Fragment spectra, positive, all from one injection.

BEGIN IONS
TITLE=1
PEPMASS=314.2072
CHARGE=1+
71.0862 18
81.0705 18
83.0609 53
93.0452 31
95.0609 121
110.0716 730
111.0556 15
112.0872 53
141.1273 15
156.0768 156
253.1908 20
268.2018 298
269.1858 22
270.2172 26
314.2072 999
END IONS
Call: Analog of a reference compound (CCCCCC(CC)NC(Cc1cnc[nH]1)C(=O)O); mass difference +46.0055, +CH2O2. (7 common, 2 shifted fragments) Ion C15H28N3O4+, neutral C15H27N3O4. Retention 6.7 min.
Annotated peaks: m/z 314.2072 precursor; m/z 270.2172 C14H28N3O2+ (loss of CO2); m/z 268.2018 C14H26N3O2+ (loss of CH2O2); m/z 156.0768 C6H10N3O2+; m/z 112.0872 C5H10N3+; m/z 110.0716 C5H8N3+; m/z 95.0609 C5H7N2+; m/z 93.0452 C5H5N2+; m/z 83.0609 C4H7N2+; m/z 71.0862 C5H11+

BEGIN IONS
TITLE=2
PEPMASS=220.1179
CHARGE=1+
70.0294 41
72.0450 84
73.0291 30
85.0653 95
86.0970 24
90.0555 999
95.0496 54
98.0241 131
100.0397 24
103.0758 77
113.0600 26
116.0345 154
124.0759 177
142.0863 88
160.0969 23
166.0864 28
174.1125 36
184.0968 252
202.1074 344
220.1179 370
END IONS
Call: [M+H]+ of pantothenic acid (C9H17NO5); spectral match. C(O)(C(=O)NCCC(=O)O)C(C)(C)CO. Retention 6.7 min.
Annotated peaks: m/z 220.1179 precursor; m/z 202.1074 C9H16NO4+ (loss of H2O); m/z 184.0968 C9H14NO3+ (loss of 2 H2O); m/z 174.1125 C8H16NO3+ (loss of CH2O2); m/z 166.0864 C9H12NO2+ (loss of 3 H2O); m/z 160.0969 C7H14NO3+ (piece *CNC(=O)C(O)C(C)(C)CO); m/z 142.0863 C7H12NO2+ (loss of C2H6O3); m/z 124.0759 C7H10NO+ (loss of C2H8O4); m/z 116.0345 C4H6NO3+ (piece *C(=O)NCCC(=O)O); m/z 113.0600 C6H9O2+; m/z 103.0758 C5H11O2+ (piece *C(O)C(C)(C)CO); m/z 100.0397 C4H6NO2+; m/z 98.0241 C4H4NO2+; m/z 95.0496 C6H7O+; m/z 90.0555 C3H8NO2+; m/z 86.0970 C5H12N+; m/z 85.0653 C5H9O+; m/z 73.0291 C3H5O2+; m/z 72.0450 C3H6NO+; m/z 70.0294 C3H4NO+

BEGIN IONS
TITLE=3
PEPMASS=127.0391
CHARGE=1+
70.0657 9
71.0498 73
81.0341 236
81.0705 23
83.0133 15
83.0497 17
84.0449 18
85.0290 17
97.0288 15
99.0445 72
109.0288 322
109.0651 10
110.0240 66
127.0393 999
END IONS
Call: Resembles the [M+H-H2O]+ spectrum of 3,4-dihydroxyphenylglycol (OCC(O)c1ccc(O)c(O)c1, m/z 153.0546); the precursor differs by -C2H2. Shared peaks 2, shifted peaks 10. That gives C6H7O3+. The scaffold is a hypothesis. Retention 6.9 min.
Annotated peaks: m/z 127.0393 precursor; m/z 109.0288 C6H5O2+ (loss of H2O); m/z 99.0445 C5H7O2+ (loss of CO); m/z 97.0288 C5H5O2+ (loss of CH2O); m/z 85.0290 C4H5O2+ (loss of C2H2O); m/z 83.0497 C5H7O+ (loss of CO2); m/z 83.0133 C4H3O2+ (loss of C2H4O); m/z 81.0341 C5H5O+ (loss of CH2O2); m/z 71.0498 C4H7O+ (loss of C2O2)

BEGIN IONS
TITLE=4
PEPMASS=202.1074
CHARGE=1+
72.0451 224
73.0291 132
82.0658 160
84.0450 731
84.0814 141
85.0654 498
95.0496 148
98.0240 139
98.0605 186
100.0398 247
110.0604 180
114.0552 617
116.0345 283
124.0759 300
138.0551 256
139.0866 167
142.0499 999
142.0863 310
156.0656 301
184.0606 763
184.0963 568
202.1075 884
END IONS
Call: Composition C9H16NO4+; not identified further. Estimated probability 1.00. Retention 6.9 min.
Annotated peaks: m/z 202.1075 precursor; m/z 184.0963 C9H14NO3+ (loss of H2O); m/z 156.0656 C7H10NO3+ (loss of C2H6O); m/z 142.0863 C7H12NO2+ (loss of C2H4O2); m/z 142.0499 C6H8NO3+ (loss of C3H8O); m/z 138.0551 C7H8NO2+ (loss of C2H8O2); m/z 124.0759 C7H10NO+ (loss of C2H6O3); m/z 116.0345 C4H6NO3+ (loss of C5H10O); m/z 114.0552 C5H8NO2+ (loss of C4H8O2); m/z 110.0604 C6H8NO+ (loss of C3H8O3); m/z 100.0398 C4H6NO2+; m/z 98.0605 C5H8NO+; m/z 98.0240 C4H4NO2+; m/z 95.0496 C6H7O+; m/z 85.0654 C5H9O+; m/z 84.0814 C5H10N+; m/z 84.0450 C4H6NO+; m/z 82.0658 C5H8N+; m/z 73.0291 C3H5O2+; m/z 72.0451 C3H6NO+
Ranked candidates for C9H17NO5 [M+H-H2O]+: 0.22 pantothenic acid, CC(C)(CO)C(O)C(=O)NCCC(=O)O; 0.78 not listed

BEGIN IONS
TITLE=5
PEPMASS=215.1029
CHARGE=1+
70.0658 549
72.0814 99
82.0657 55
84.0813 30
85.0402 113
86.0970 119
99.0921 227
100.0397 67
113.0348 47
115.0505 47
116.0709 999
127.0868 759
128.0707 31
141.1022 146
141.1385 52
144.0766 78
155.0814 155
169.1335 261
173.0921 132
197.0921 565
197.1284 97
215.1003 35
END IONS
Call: Ion C9H15N2O4+, likely [M+H]+ of C9H14N2O4; structure open. Estimated probability 0.97. Retention 6.9 min.
Annotated peaks: m/z 197.0921 C9H13N2O3+ (loss of H2O); m/z 173.0921 C7H13N2O3+ (loss of C2H2O); m/z 155.0814 C7H11N2O2+ (loss of C2H4O2); m/z 141.1022 C7H13N2O+ (loss of C2H2O3); m/z 127.0868 C6H11N2O+ (loss of C3H4O3); m/z 116.0709 C5H10NO2+ (loss of C4H5NO2); m/z 115.0505 C4H7N2O2+; m/z 113.0348 C4H5N2O2+; m/z 100.0397 C4H6NO2+; m/z 99.0921 C5H11N2+; m/z 86.0970 C5H12N+; m/z 85.0402 C3H5N2O+; m/z 82.0657 C5H8N+; m/z 72.0814 C4H10N+; m/z 70.0658 C4H8N+
Ranked candidates for C9H14N2O4 [M+H]+: 0.11 1-(2-acetamidoacetyl)pyrrolidine-2-carboxylic acid, CC(=O)NCC(=O)N1CCCC1C(=O)O; 0.89 not listed

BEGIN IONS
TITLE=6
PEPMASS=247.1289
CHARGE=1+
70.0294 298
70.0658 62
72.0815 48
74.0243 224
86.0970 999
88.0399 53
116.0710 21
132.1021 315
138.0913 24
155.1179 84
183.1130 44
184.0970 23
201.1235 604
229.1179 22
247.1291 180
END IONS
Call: Ion C10H19N2O5+, likely [M+H]+ of C10H18N2O5; structure open. Estimated probability 0.99. Retention 7.1 min.
Annotated peaks: m/z 247.1291 precursor; m/z 201.1235 C9H17N2O3+ (loss of CH2O2); m/z 183.1130 C9H15N2O2+ (loss of CH2O2 + H2O); m/z 155.1179 C8H15N2O+ (loss of C2H4O4); m/z 132.1021 C6H14NO2+; m/z 88.0399 C3H6NO2+; m/z 86.0970 C5H12N+; m/z 74.0243 C2H4NO2+; m/z 72.0815 C4H10N+; m/z 70.0658 C4H8N+; m/z 70.0294 C3H4NO+
Ranked candidates for C10H18N2O5 [M+H]+: 0.37 beta-Aspartylleucine, CC(C)CC(NC(=O)CC(N)C(=O)O)C(=O)O; 0.03 Asp-Ile, CCC(C)C(NC(=O)C(N)CC(=O)O)C(=O)O; 0.60 not listed

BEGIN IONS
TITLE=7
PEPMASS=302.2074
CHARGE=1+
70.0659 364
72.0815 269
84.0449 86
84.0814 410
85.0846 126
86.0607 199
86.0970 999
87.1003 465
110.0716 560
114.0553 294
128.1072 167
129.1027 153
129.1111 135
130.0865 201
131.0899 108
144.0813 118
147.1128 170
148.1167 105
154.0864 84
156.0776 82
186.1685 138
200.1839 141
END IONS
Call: Ion C14H28N3O4+, likely [M+H]+ of C14H27N3O4; structure open. Estimated probability 0.97. Retention 7.2 min.
Annotated peaks: m/z 156.0776 C6H10N3O2+; m/z 154.0864 C8H12NO2+; m/z 147.1128 C6H15N2O2+; m/z 144.0813 C10H10N+; m/z 130.0865 C6H12NO2+; m/z 129.1027 C6H13N2O+; m/z 128.1072 C7H14NO+; m/z 114.0553 C5H8NO2+; m/z 110.0716 C5H8N3+; m/z 86.0970 C5H12N+; m/z 86.0607 C4H8NO+; m/z 84.0814 C5H10N+; m/z 84.0449 C4H6NO+; m/z 72.0815 C4H10N+; m/z 70.0659 C4H8N+

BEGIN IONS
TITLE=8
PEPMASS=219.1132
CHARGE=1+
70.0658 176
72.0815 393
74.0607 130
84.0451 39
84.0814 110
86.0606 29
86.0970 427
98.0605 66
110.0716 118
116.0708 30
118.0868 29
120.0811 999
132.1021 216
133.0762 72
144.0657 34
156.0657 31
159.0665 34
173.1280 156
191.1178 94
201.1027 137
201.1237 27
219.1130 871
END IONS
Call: Ion formula probably C12H15N2O2+. Estimated probability 0.79. Retention 7.3 min.
Annotated peaks: m/z 219.1130 precursor; m/z 201.1027 C12H13N2O+ (loss of H2O); m/z 191.1178 C11H15N2O+ (loss of CO); m/z 133.0762 C8H9N2+ (loss of C4H6O2); m/z 120.0811 C8H10N+ (loss of C4H5NO2); m/z 98.0605 C5H8NO+; m/z 84.0814 C5H10N+; m/z 74.0607 C3H8NO+; m/z 72.0815 C4H10N+; m/z 70.0658 C4H8N+

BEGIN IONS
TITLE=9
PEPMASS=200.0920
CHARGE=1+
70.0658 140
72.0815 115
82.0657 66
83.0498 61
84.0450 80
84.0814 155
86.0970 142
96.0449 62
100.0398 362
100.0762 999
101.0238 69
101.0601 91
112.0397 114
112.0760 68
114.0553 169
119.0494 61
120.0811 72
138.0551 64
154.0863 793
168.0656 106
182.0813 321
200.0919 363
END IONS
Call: Composition C9H14NO4+; not identified further. Estimated probability 0.99. Retention 7.4 min.
Annotated peaks: m/z 200.0919 precursor; m/z 182.0813 C9H12NO3+ (loss of H2O); m/z 168.0656 C8H10NO3+ (loss of CH4O); m/z 154.0863 C8H12NO2+ (loss of CH2O2); m/z 138.0551 C7H8NO2+ (loss of C2H6O2); m/z 120.0811 C8H10N+ (loss of CH4O4); m/z 119.0494 C8H7O+ (loss of CH7NO3); m/z 114.0553 C5H8NO2+ (loss of C4H6O2); m/z 112.0760 C6H10NO+ (loss of C3H4O3); m/z 112.0397 C5H6NO2+ (loss of C4H8O2); m/z 101.0601 C5H9O2+ (loss of C4H5NO2); m/z 101.0238 C4H5O3+ (loss of C5H9NO); m/z 100.0762 C5H10NO+; m/z 100.0398 C4H6NO2+; m/z 96.0449 C5H6NO+; m/z 86.0970 C5H12N+; m/z 84.0814 C5H10N+; m/z 84.0450 C4H6NO+; m/z 83.0498 C5H7O+; m/z 82.0657 C5H8N+; m/z 72.0815 C4H10N+; m/z 70.0658 C4H8N+

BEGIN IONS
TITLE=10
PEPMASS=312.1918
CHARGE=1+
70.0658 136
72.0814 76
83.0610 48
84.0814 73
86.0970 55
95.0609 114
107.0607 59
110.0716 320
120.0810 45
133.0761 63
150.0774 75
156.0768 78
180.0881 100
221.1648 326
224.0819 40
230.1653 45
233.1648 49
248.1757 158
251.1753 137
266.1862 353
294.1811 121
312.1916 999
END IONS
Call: Ion C15H26N3O4+, likely [M+H]+ of C15H25N3O4; structure open. Estimated probability 0.93. Retention 7.6 min.
Annotated peaks: m/z 312.1916 precursor; m/z 294.1811 C15H24N3O3+ (loss of H2O); m/z 266.1862 C14H24N3O2+ (loss of CH2O2); m/z 251.1753 C14H23N2O2+ (loss of CH3NO2); m/z 248.1757 C14H22N3O+ (loss of CH2O2 + H2O); m/z 233.1648 C14H21N2O+ (loss of CH5NO3); m/z 230.1653 C14H20N3+ (loss of CH6O4); m/z 221.1648 C13H21N2O+ (loss of C2H5NO3); m/z 156.0768 C6H10N3O2+; m/z 133.0761 C8H9N2+; m/z 120.0810 C8H10N+; m/z 110.0716 C5H8N3+; m/z 107.0607 C6H7N2+; m/z 95.0609 C5H7N2+; m/z 86.0970 C5H12N+; m/z 84.0814 C5H10N+; m/z 83.0610 C4H7N2+; m/z 72.0814 C4H10N+; m/z 70.0658 C4H8N+
Ranked candidates for C15H25N3O4 [M+H]+: 0.19 CCCCCC1OC(O)CC1n1cnc(CC(N)C(=O)O)c1; 0.81 not listed

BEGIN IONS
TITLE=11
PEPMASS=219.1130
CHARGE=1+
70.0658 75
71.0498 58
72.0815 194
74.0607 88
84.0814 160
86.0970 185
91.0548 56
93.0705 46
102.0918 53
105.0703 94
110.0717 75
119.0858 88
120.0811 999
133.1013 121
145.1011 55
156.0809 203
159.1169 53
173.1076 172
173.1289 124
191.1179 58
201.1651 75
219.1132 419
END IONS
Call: Ion C12H15N2O2+, likely [M+H]+ of C12H14N2O2; structure open. Estimated probability 0.84. Retention 7.9 min.
Annotated peaks: m/z 219.1132 precursor; m/z 191.1179 C11H15N2O+ (loss of CO); m/z 173.1076 C11H13N2+ (loss of CH2O2); m/z 156.0809 C11H10N+ (loss of CH5NO2); m/z 145.1011 C11H13+ (loss of CH2N2O2); m/z 133.1013 C10H13+ (loss of C2H2N2O2); m/z 120.0811 C8H10N+ (loss of C4H5NO2); m/z 119.0858 C9H11+; m/z 105.0703 C8H9+; m/z 93.0705 C7H9+; m/z 91.0548 C7H7+; m/z 84.0814 C5H10N+; m/z 74.0607 C3H8NO+; m/z 72.0815 C4H10N+; m/z 71.0498 C4H7O+; m/z 70.0658 C4H8N+
Ranked candidates: 0.07 Cyclo(L-Phe-Ala), CC1NC(=O)C(Cc2ccccc2)NC1=O as [M+H]+; 0.05 2-amino-3-phenyl-N-prop-2-enoylpropanamide, C=CC(=O)NC(=O)C(N)Cc1ccccc1 as [M+H]+; 0.04 Ala-phe, CC(N)C(=O)NC(Cc1ccccc1)C(=O)O as [M+H-H2O]+; 0.84 not listed

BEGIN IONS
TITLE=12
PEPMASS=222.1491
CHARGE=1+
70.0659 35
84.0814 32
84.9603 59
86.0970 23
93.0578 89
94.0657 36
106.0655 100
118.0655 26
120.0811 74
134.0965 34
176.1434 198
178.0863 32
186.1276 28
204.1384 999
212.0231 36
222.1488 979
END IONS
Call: Composition C13H20NO2+; not identified further. Estimated probability 1.00. Retention 8.0 min.
Annotated peaks: m/z 222.1488 precursor; m/z 204.1384 C13H18NO+ (loss of H2O); m/z 176.1434 C12H18N+ (loss of CH2O2); m/z 120.0811 C8H10N+; m/z 106.0655 C7H8N+

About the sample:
Organism or sample type: Streptomyces clavuligerus
Acquired on: Q Exactive
This injection: genotype: nocE overexpression; extract: methanol
Data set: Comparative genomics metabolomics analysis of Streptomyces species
